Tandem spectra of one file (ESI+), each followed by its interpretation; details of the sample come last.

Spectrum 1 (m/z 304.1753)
166.122 (100)[C10H16NO+] 154.122 (97)[C9H16NO+] 250.144 (92)[C14H20NO3+ (3 H2O lost)] 286.164 (83)[C14H24NO5+ (H2O lost)] 196.133 (36)[C11H18NO2+] 268.153 (32)[C14H22NO4+ (2 H2O lost)] 97.028 (28)[C5H5O2+] 232.134 (24)[C14H18NO2+ (H8O4 lost)] 304.175 (22)[C14H26NO6+ precursor] 138.127 (21)[C9H16N+]
Interpretation: C14H26NO6+; most likely C14H25NO6 as [M+H]+. No structure assigned. Confidence 0.98. Retention 1.2 min.
Ranked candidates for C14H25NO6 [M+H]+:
O=C(O)CC1(CNCC2(O)OCC(O)C2O)CCCCC1 (in silico), p=14%
CC(C)CC1CC(=O)N(CC2(O)OCC(O)C(O)C2O)C1, p=3%
something else, p=83%

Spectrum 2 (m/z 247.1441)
146.059 (100)[C9H8NO+] 188.070 (50)[C11H10NO2+ (C3H9N lost)] 118.065 (49)[C8H8N+] 144.080 (27)[C10H10N+] 170.059 (10)[C11H8NO+ (C3H11NO lost)] 147.062 (10) 143.073 (10) 142.064 (5)[C10H8N+] 145.084 (3) 156.082 (3)
Interpretation: The ion is C14H19N2O2+. Likely class: Carboxylic acids and derivatives. Confidence 1.00. Retention 1.2 min.

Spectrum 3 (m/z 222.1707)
163.123 (100)[C10H15N2+ (CH5N3 lost)] 122.084 (19) 121.076 (11)[C7H9N2+] 163.072 (6) 164.126 (5)
Interpretation: C11H20N5+; most likely C11H19N5 as [M+H]+. No structure assigned. Likely class: Diazines. Confidence 0.99. Retention 1.9 min.

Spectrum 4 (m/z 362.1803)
166.123 (100)[C10H16NO+] 344.170 (34)[C16H26NO7+ (H2O lost)] 308.153 (26) 138.126 (24) 111.044 (23)[C6H7O2+] 154.122 (20)[C9H16NO+] 167.125 (17) 362.182 (17)[C16H28NO8+ precursor] 196.133 (17)[C11H18NO2+] 326.159 (12)[C16H24NO6+ (2 H2O lost)]
Interpretation: C16H28NO8+; most likely C16H27NO8 as [M+H]+. No structure assigned. Confidence 0.72. Retention 2.1 min.

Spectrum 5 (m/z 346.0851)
135.055 (100)[C7H7N2O+] 212.037 (99)[C9H10NO3S+] 150.054 (29)[C8H8NO2+] 313.105 (26)[C16H15N3O4+•] 346.084 (18)[C16H16N3O4S+ precursor] 180.011 (16)[C8H6NO2S+] 122.060 (15)[C7H8NO+] 166.020 (14)[C7H6N2OS+•] 180.064 (13)[C9H10NO3+] 181.072 (12)[C9H11NO3+•]
Interpretation: C16H16N3O4S+; most likely C16H15N3O4S as [M+H]+. No structure assigned. Likely class: Benzimidazoles. Confidence 0.97. Retention 2.2 min.
Ranked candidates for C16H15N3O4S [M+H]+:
COc1c(C(=O)O)cnc(CSc2nc3ccc(O)cc3[nH]2)c1C (in silico), p=19%
something else, p=81%

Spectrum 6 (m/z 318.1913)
300.180 (100)[C15H26NO5+ (H2O lost)] 196.133 (53)[C11H18NO2+] 154.122 (52)[C9H16NO+] 264.159 (44)[C15H22NO3+ (3 H2O lost)] 166.122 (33)[C10H16NO+] 282.169 (29)[C15H24NO4+ (2 H2O lost)] 111.044 (26)[C6H7O2+] 246.149 (22)[C15H20NO2+ (H8O4 lost)] 301.185 (11) 318.191 (9)[C15H28NO6+ precursor]
Interpretation: C15H28NO6+; most likely C15H27NO6 as [M+H]+. No structure assigned. Confidence 0.96. Retention 2.2 min.

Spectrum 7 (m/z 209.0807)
103.053 (100)[C8H7+] 131.048 (82)[C9H7O+ (C2H6O3 lost)] 123.043 (39)[C7H7O2+ (C4H6O2 lost)] 149.059 (30)[C9H9O2+ (C2H4O2 lost)] 147.046 (12) 132.053 (12) 117.069 (9)[C9H9+ (C2H4O4 lost)] 184.008 (8) 121.075 (8) 104.052 (7)
Interpretation: The ion is C11H13O4+. Confidence 1.00. Retention 2.4 min.

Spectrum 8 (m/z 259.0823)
214.061 (100)[C11H8N3O2+ (CH3NO lost)] 188.082 (88)[C10H10N3O+ (C2HNO2 lost)] 259.082 (70)[C12H11N4O3+ precursor] 232.072 (37)[C11H10N3O3+ (HCN lost)] 215.062 (17) 170.071 (15)[C10H8N3+ (C2H3NO3 lost)] 216.076 (10)[C11H10N3O2+ (HNCO lost)] 180.139 (10) 158.071 (9)[C9H8N3+] 189.085 (9)
Interpretation: C12H11N4O3+; most likely C12H10N4O3 as [M+H]+. No structure assigned. Likely class: Pteridines and derivatives. Confidence 0.96. Retention 2.6 min.
Ranked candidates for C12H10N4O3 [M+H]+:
11-hydroxylumichrome, Cc1cc2nc3[nH]c(=O)[nH]c(=O)c3nc2cc1CO, p=30%
8-(hydroxymethyl)-7-methyl-1H-benzo[g]pteridine-2,4-dione, Cc1cc2nc3c(=O)[nH]c(=O)nc-3[nH]c2cc1CO (in silico), p=6%
something else, p=64%

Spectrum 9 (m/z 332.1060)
198.058 (100)[C9H12NO2S+] 135.055 (33)[C7H7N2O+] 152.070 (21)[C8H10NO2+] 138.091 (18)[C8H12NO+] 332.105 (16)[C16H18N3O3S+ precursor] 123.067 (12)[C7H9NO+•] 299.125 (12)[C16H17N3O3+•] 199.061 (9) 167.093 (8) 166.085 (7)[C9H12NO2+]
Interpretation: C16H18N3O3S+; most likely C16H17N3O3S as [M+H]+. No structure assigned. Confidence 0.98. Retention 2.6 min.
Ranked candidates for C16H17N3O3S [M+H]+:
COc1c(CO)cnc(CSc2nc3ccc(O)cc3[nH]2)c1C (in silico), p=15%
COc1c(C)cnc(CSc2nc3ccc(O)cc3[nH]2)c1OC, p=8%
something else, p=77%

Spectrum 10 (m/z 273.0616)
228.040 (100)[C11H6N3O3+ (CH3NO lost)] 202.061 (95)[C10H8N3O2+ (C2HNO2 lost)] 273.061 (44)[C12H9N4O4+ precursor] 246.051 (33)[C11H8N3O4+ (HCN lost)] 230.055 (13)[C11H8N3O3+ (HNCO lost)] 229.043 (10) 203.065 (8) 148.039 (7)[C8H6NO2+] 158.070 (5)[C9H8N3+] 160.040 (5)
Interpretation: C12H9N4O4+; most likely C12H8N4O4 as [M+H]+. No structure assigned. Confidence 0.99. Retention 2.7 min.
Ranked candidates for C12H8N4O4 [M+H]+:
10-methyl-2,4-dioxobenzo[g]pteridine-7-carboxylic acid, Cn1c2nc(=O)[nH]c(=O)c-2nc2cc(C(=O)O)ccc21, p=25%
7-methyl-2,4-dioxo-1H-benzo[g]pteridine-8-carboxylic acid, Cc1cc2nc3c(=O)[nH]c(=O)[nH]c3nc2cc1C(=O)O, p=18%
8-methyl-2,4-dioxo-1H-benzo[g]pteridine-7-carboxylic acid, Cc1cc2nc3[nH]c(=O)[nH]c(=O)c3nc2cc1C(=O)O, p=11%
4-(2,6-dioxo-3,5-dihydropurin-8-yl)benzoic acid, O=C1NC(=O)C2N=C(c3ccc(C(=O)O)cc3)N=C2N1, p=5%
something else, p=41%

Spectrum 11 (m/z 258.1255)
184.052 (100)[C9H11ClNO+ (C4H10O lost)] 160.075 (61) 132.057 (45)[C6H11ClN+] 186.049 (27) 167.025 (18) 170.063 (10) 131.048 (9)[C9H7O+] 145.052 (8) 202.087 (7) 149.079 (6)
Interpretation: C13H21ClNO2+; most likely C13H20ClNO2 as [M+H]+. No structure assigned. Confidence 0.95. Retention 2.7 min.
Ranked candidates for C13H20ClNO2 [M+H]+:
CC(NC(C)(C)C)C(O)c1ccc(O)c(Cl)c1, p=21%
something else, p=79%

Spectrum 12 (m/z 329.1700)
166.122 (100)[C10H16NO+] 294.134 (99)[C15H20NO5+ (H2O + NH3 lost)] 154.122 (58)[C9H16NO+] 237.136 (19)[C13H19NO3+•] 97.028 (18)[C5H5O2+] 96.044 (17)[C5H6NO+] 138.127 (15)[C9H16N+] 295.136 (14) 141.016 (12) 182.064 (11)
Interpretation: Best formula C15H24N2O6 as [M+H]+; not identified further. Retention 2.8 min.

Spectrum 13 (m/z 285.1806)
250.143 (100)[C14H20NO3+ (H2O + NH3 lost)] 166.122 (60)[C10H16NO+] 154.122 (49)[C9H16NO+] 97.028 (19)[C5H5O2+] 249.159 (15)[C14H21N2O2+ (2 H2O lost)] 251.147 (12) 96.044 (12)[C5H6NO+] 138.128 (11)[C9H16N+] 214.097 (9) 167.126 (6)
Interpretation: The ion is C14H25N2O4+. Confidence 0.95. Retention 2.9 min.

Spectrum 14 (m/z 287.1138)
172.087 (100)[C10H10N3+] 243.087 (85)[C12H11N4O2+ (C2H4O lost)] 287.114 (62)[C14H15N4O3+ precursor] 173.106 (61)[C11H13N2+] 198.066 (43)[C11H8N3O+ (C3H7NO2 lost)] 244.106 (25)[C13H14N3O2+ (HNCO lost)] 250.144 (23) 216.077 (21)[C11H10N3O2+ (C3H5NO lost)] 200.082 (16)[C11H10N3O+ (C3H5NO2 lost)] 216.113 (14)[C12H14N3O+ (C2HNO2 lost)]
Interpretation: The ion is C14H15N4O3+. Likely class: Pteridines and derivatives. Confidence 1.00. Retention 2.9 min.

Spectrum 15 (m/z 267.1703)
250.143 (100)[C14H20NO3+ (NH3 lost)] 154.122 (54)[C9H16NO+] 166.123 (48) 97.028 (32)[C5H5O2+] 96.044 (31)[C5H6NO+] 249.161 (16) 208.131 (9) 138.127 (9)[C9H16N+] 251.147 (8) 95.085 (7)[C7H11+]
Interpretation: The ion is C14H23N2O3+. Confidence 0.94. Retention 3.0 min.

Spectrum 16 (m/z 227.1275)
121.100 (100)[C9H13+] 163.111 (41)[C11H15O+ (CH2O2 + H2O lost)] 135.116 (18)[C10H15+ (C2H4O4 lost)] 145.100 (18)[C11H13+ (CH6O4 lost)] 131.086 (17)[C10H11+ (C2H8O4 lost)] 124.075 (16) 119.084 (15)[C9H11+] 93.069 (11)[C7H9+] 91.054 (11)[C7H7+] 107.086 (9)[C8H11+]
Interpretation: C12H19O4+; most likely C12H18O4 as [M+H]+. No structure assigned. Confidence 0.92. Retention 3.0 min.
Ranked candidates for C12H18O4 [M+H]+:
12-hydroxyjasmonic acid, O=C(O)CC1CCC(=O)C1CC=CCCO, p=16%
5-[4-(5-oxooxolan-2-yl)butyl]oxolan-2-one, O=C1CCC(CCCCC2CCC(=O)O2)O1, p=10%
3-(2-oxo-1-oxaspiro[4.5]decan-4-yl)propanoic acid, O=C(O)CCC1CC(=O)OC12CCCCC2, p=3%
something else, p=71%

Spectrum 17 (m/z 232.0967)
186.091 (100)[C12H12NO+ (CH2O2 lost)] 130.064 (38)[C9H8N+] 103.054 (38)[C8H7+] 184.075 (32)[C12H10NO+ (CH4O2 lost)] 143.072 (18)[C10H9N+•] 107.048 (17)[C7H7O+] 91.054 (16)[C7H7+] 158.095 (16)[C11H12N+ (C2H2O3 lost)] 156.081 (15)[C11H10N+ (C2H4O3 lost)] 79.053 (14)[C6H7+]
Interpretation: Best formula C13H13NO3 as [M+H]+; not identified further. Retention 3.1 min.

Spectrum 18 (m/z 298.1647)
166.122 (100)[C10H16NO+] 262.144 (88)[C15H20NO3+ (2 H2O lost)] 154.123 (29)[C9H16NO+] 263.147 (12) 138.128 (11)[C9H16N+] 167.125 (11) 280.154 (10)[C15H22NO4+ (H2O lost)] 178.122 (9)[C11H16NO+] 250.143 (8)[C14H20NO3+ (CH4O2 lost)] 97.028 (7)[C5H5O2+]
Interpretation: The ion is C15H24NO5+. Confidence 0.95. Retention 3.1 min.

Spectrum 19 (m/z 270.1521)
196.078 (100)[C10H14NOS+ (C4H10O lost)] 149.083 (36)[C9H11NO+•] 132.056 (14)[C9H8O+•] 181.056 (11)[C9H11NOS+•] 131.049 (10)[C9H7O+] 197.083 (9) 148.075 (7)[C9H10NO+] 198.075 (5) 164.030 (5) 103.055 (3)
Interpretation: C14H24NO2S+; most likely C14H23NO2S as [M+H]+. No structure assigned. Confidence 0.99. Retention 3.1 min.

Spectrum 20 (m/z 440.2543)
206.117 (100)[C12H16NO2+] 147.044 (98)[C9H7O2+] 294.217 (39)[C16H28N3O2+] 277.191 (26)[C16H25N2O2+] 440.254 (17)[C25H34N3O4+ precursor] 207.120 (15) 148.047 (10) 223.144 (10)[C12H19N2O2+] 119.048 (9)[C8H7O+] 107.048 (7)
Interpretation: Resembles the [M+H]+ spectrum of Dicoumaroyl Spermidine (O=C(C=Cc1ccc(O)cc1)NCCCCNCCCNC(=O)C=Cc1ccc(O)cc1, m/z 438.2387); the precursor differs by +H2. Likely C25H33N3O4, observed as [M+H]+. Likely change: two more hydrogens (a reduced form). The formula is firmer than the structure. Retention 3.2 min.

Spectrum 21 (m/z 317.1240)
228.113 (100)[C13H14N3O+ (C2H3NO3 lost)] 299.113 (100)[C15H15N4O3+ (H2O lost)] 196.087 (52)[C12H10N3+] 214.097 (43)[C12H12N3O+] 197.094 (30)[C12H11N3+•] 166.122 (28) 198.101 (27)[C12H12N3+] 159.091 (22)[C10H11N2+] 213.089 (22)[C12H11N3O+•] 212.082 (19)[C12H10N3O+]
Interpretation: C15H17N4O4+; most likely C15H16N4O4 as [M+H]+. No structure assigned. Confidence 0.96. Retention 3.2 min.

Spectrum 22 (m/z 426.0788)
328.111 (100)[C17H18N3O2S+ (H2O4S lost)] 179.027 (70)[C8H7N2OS+] 161.069 (46) 295.129 (39) 198.058 (39)[C9H12NO2S+] 280.108 (30)[C16H14N3O2+] 150.090 (29)[C9H12NO+] 180.046 (27) 149.069 (23) 172.006 (22)[C6H6NO3S+]
Interpretation: C17H20N3O6S2+; most likely C17H19N3O6S2 as [M+H]+. No structure assigned. Likely class: Benzimidazoles. Confidence 0.91. Retention 3.2 min.

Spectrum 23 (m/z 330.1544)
166.122 (100)[C10H16NO+] 294.133 (49)[C15H20NO5+ (2 H2O lost)] 154.123 (42) 184.043 (15) 138.127 (15)[C9H16N+] 97.028 (14)[C5H5O2+] 167.126 (10) 250.144 (7)[C14H20NO3+ (CH4O4 lost)] 248.129 (6) 312.142 (6)[C15H22NO6+ (H2O lost)]
Interpretation: The ion is C15H24NO7+. Confidence 0.98. Retention 3.3 min.

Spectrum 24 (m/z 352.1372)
352.136 (100)[C15H23NNaO7+ precursor] 334.125 (37)[C15H21NNaO6+ (H2O lost)] 248.123 (21)[C12H19NNaO3+] 306.130 (19)[C14H21NNaO5+ (CH2O2 lost)] 120.080 (14)[C8H10N+] 272.126 (13) 86.096 (11)[C5H12N+] 157.132 (10) 316.118 (6) 188.068 (5)[C9H11NNaO2+]
Interpretation: The ion is C15H23NNaO7+. Another ion of the same compound would help confirm this. Confidence 0.93. Retention 3.3 min.

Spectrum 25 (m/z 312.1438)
166.122 (100)[C10H16NO+] 154.123 (45)[C9H16NO+] 294.133 (31)[C15H20NO5+ (H2O lost)] 262.142 (23) 138.127 (17)[C9H16N+] 97.028 (13)[C5H5O2+] 280.155 (12) 137.096 (10)[C9H13O+] 310.152 (8) 167.126 (7)
Interpretation: The ion is C15H22NO6+. Confidence 0.99. Retention 3.3 min.

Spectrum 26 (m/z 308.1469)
308.146 (100)[C14H23NNaO5+ precursor] 248.125 (23)[C12H19NNaO3+ (C2H4O2 lost)] 272.127 (6) 164.070 (4)[C9H10NO2+] 136.076 (3)[C8H10NO+] 155.031 (3)[C5H8NaO4+] 290.136 (3)[C14H21NNaO4+ (H2O lost)] 249.129 (2) 154.123 (2) 166.122 (2)[C10H16NO+]
Interpretation: C14H23NNaO5+; most likely C14H23NO5 as [M+Na]+. No structure assigned. Confidence 0.95. Retention 3.3 min.

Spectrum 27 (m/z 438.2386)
147.044 (100)[C9H7O2+ coumaroyl acylium] 204.102 (78)[C12H14NO2+ (*CCCNC(=O)C=Cc1ccc(O)cc1)] 292.202 (38)[C16H26N3O2+] 275.175 (21)[C16H23N2O2+] 148.047 (11) 438.238 (10)[C25H32N3O4+ precursor] 205.105 (10) 293.207 (8) 203.118 (7)[C12H15N2O+] 119.049 (7)[C8H7O+ (*C=Cc1ccc(O)cc1)]
Interpretation: Level 2: Dicoumaroyl Spermidine | C25H31N3O4 | [M+H]+ | O=C(C=Cc1ccc(O)cc1)NCCCCNCCCNC(=O)C=Cc1ccc(O)cc1. Retention 3.3 min.

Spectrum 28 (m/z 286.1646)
166.122 (100)[C10H16NO+] 250.143 (85)[C14H20NO3+ (2 H2O lost)] 154.122 (55)[C9H16NO+] 97.028 (21)[C5H5O2+] 138.127 (17)[C9H16N+] 232.133 (11)[C14H18NO2+ (3 H2O lost)] 251.146 (10) 167.126 (9) 208.133 (5)[C12H18NO2+ (C2H6O3 lost)] 268.154 (5)[C14H22NO4+ (H2O lost)]
Interpretation: C14H24NO5+; most likely C14H23NO5 as [M+H]+. No structure assigned. Confidence 0.98. Retention 3.3 min.

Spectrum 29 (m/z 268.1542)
166.122 (100)[C10H16NO+] 250.143 (71)[C14H20NO3+ (H2O lost)] 154.122 (69)[C9H16NO+] 97.028 (34)[C5H5O2+] 138.128 (26)[C9H16N+] 232.133 (18)[C14H18NO2+ (2 H2O lost)] 167.126 (11) 137.096 (9)[C9H13O+] 208.133 (8)[C12H18NO2+ (C2H4O2 lost)] 251.146 (7)
Interpretation: C14H22NO4+; most likely C14H21NO4 as [M+H]+. No structure assigned. Confidence 0.95. Retention 3.3 min.

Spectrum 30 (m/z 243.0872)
198.066 (100)[C11H8N3O+ (CH3NO lost)] 172.086 (98)[C10H10N3+ (C2HNO2 lost)] 243.087 (59)[C12H11N4O2+ precursor] 216.076 (32)[C11H10N3O2+ (HCN lost)] 170.071 (21)[C10H8N3+ (C2H3NO2 lost)] 145.076 (15)[C9H9N2+ (C3H2N2O2 lost)] 199.069 (12) 200.081 (11)[C11H10N3O+ (HNCO lost)] 168.057 (10) 173.089 (9)
Interpretation: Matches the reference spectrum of lumichrome. Formula C12H10N4O2, ion [M+H]+, structure Cc1cc2nc3[nH]c(=O)[nH]c(=O)c3nc2cc1C. Retention 3.4 min.

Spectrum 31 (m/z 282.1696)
154.123 (100)[C9H16NO+] 166.122 (89)[C10H16NO+] 111.044 (69)[C6H7O2+] 264.159 (68)[C15H22NO3+ (H2O lost)] 246.147 (37)[C15H20NO2+ (2 H2O lost)] 138.128 (31)[C9H16N+] 120.081 (21)[C8H10N+] 137.095 (21)[C9H13O+] 196.133 (20)[C11H18NO2+ (C4H6O2 lost)] 121.085 (18)[C5H13O3+]
Interpretation: C15H24NO4+; most likely C15H23NO4 as [M+H]+. No structure assigned. Confidence 0.92. Retention 3.6 min.

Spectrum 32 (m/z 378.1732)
304.100 (100)[C16H18NO3S+ (C4H10O lost)] 150.091 (20)[C9H12NO+] 155.016 (20)[C7H7O2S+] 305.103 (18) 149.081 (6) 181.055 (5) 306.098 (5) 147.069 (3) 180.045 (3) 152.053 (2)
Interpretation: C20H28NO4S+; most likely C20H27NO4S as [M+H]+. No structure assigned. Confidence 0.95. Retention 3.6 min.

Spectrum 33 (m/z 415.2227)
220.132 (100)[C13H18NO2+] 250.144 (90)[C14H20NO3+] 137.059 (65)[C8H9O2+] 237.159 (56)[C13H21N2O2+] 267.170 (44)[C14H23N2O3+] 272.139 (31)[C17H20O3+•] 107.048 (23)[C7H7O+] 221.135 (20) 179.072 (15)[C13H9N+•] 251.147 (13)
Interpretation: C23H31N2O5+; most likely C23H30N2O5 as [M+H]+. No structure assigned. Likely class: Phenols. Confidence 0.95. Retention 3.6 min.
Ranked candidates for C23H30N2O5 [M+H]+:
COc1cc(CCC(=O)NCCCCNC(=O)CCc2ccc(O)cc2)ccc1O (in silico), p=20%
something else, p=80%

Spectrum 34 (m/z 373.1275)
137.060 (100)[C8H9O2+] 327.122 (33)[C19H19O5+ (CH2O2 lost)] 219.064 (31)[C12H11O4+] 191.070 (26)[C11H11O3+] 285.113 (18) 203.070 (16)[C12H11O3+] 337.107 (12)[C20H17O5+ (2 H2O lost)] 328.127 (9) 295.099 (8) 267.101 (7)[C17H15O3+]
Interpretation: C20H21O7+; most likely C20H20O7 as [M+H]+. No structure assigned. Confidence 0.95. Retention 3.7 min.

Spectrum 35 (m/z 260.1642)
155.085 (100)[C12H11+] 183.080 (83)[C13H11O+ (C3H11NO lost)] 157.064 (74)[C11H9O+] 260.164 (49)[C16H22NO2+ precursor] 116.106 (38)[C6H14NO+] 129.069 (37)[C10H9+] 165.069 (33)[C13H9+ (C3H13NO2 lost)] 153.069 (20) 145.064 (18)[C10H9O+] 100.112 (14)[C6H14N+]
Interpretation: C16H22NO2+; most likely C16H21NO2 as [M+H]+. No structure assigned. Likely class: Naphthalenes. Confidence 1.00. Retention 3.8 min.

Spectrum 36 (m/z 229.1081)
186.102 (100)[C11H12N3+ (HNCO lost)] 159.091 (44)[C10H11N2+ (C2H2N2O lost)] 229.108 (35)[C12H13N4O+ precursor] 171.079 (14)[C10H9N3+•] 201.113 (13)[C11H13N4+ (CO lost)] 157.075 (12)[C10H9N2+ (C2H4N2O lost)] 187.105 (10) 174.102 (7)[C10H12N3+ (C2HNO lost)] 160.094 (4) 118.064 (4)[C8H8N+]
Interpretation: The ion is C12H13N4O+. Confidence 1.00. Retention 3.8 min.

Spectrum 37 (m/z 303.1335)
257.128 (100)[C15H17N2O2+ (CH2O2 lost)] 229.132 (49)[C14H17N2O+ (C2H2O3 lost)] 243.112 (35)[C14H15N2O2+ (C2H4O2 lost)] 285.122 (35)[C16H17N2O3+ (H2O lost)] 228.088 (30)[C13H12N2O2+•] 180.102 (22)[C10H14NO2+] 242.106 (16) 215.078 (16) 258.130 (13) 212.109 (13)
Interpretation: C16H19N2O4+; most likely C16H18N2O4 as [M+H]+. No structure assigned. Confidence 0.94. Retention 3.8 min.

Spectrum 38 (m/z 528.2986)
510.287 (100)[C27H44NO6S+ (H2O lost)] 412.320 (83) 353.178 (45)[C19H29O4S+] 430.332 (41)[C27H44NO3+ (H2O4S lost)] 511.292 (40) 528.297 (36)[C27H46NO7S+ precursor] 413.326 (29) 161.132 (25)[C12H17+] 255.211 (22)[C19H27+] 512.286 (12)
Interpretation: C27H46NO7S+; most likely C27H45NO7S as [M+H]+. No structure assigned. Likely class: Steroids and steroid derivatives. Confidence 0.94. Retention 3.8 min.

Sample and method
Organism or sample type: Homo sapiens
Instrument: maXis
Preparation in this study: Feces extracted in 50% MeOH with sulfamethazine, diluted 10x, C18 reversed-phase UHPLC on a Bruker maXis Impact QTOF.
Extract: 50% methanol
Treatment: no buffer
Material: feces
Clinical group: HIV infection with opioid and methamphetamine addiction
Method: C18 RP-UHPLC, Bruker maXis Impact
Project: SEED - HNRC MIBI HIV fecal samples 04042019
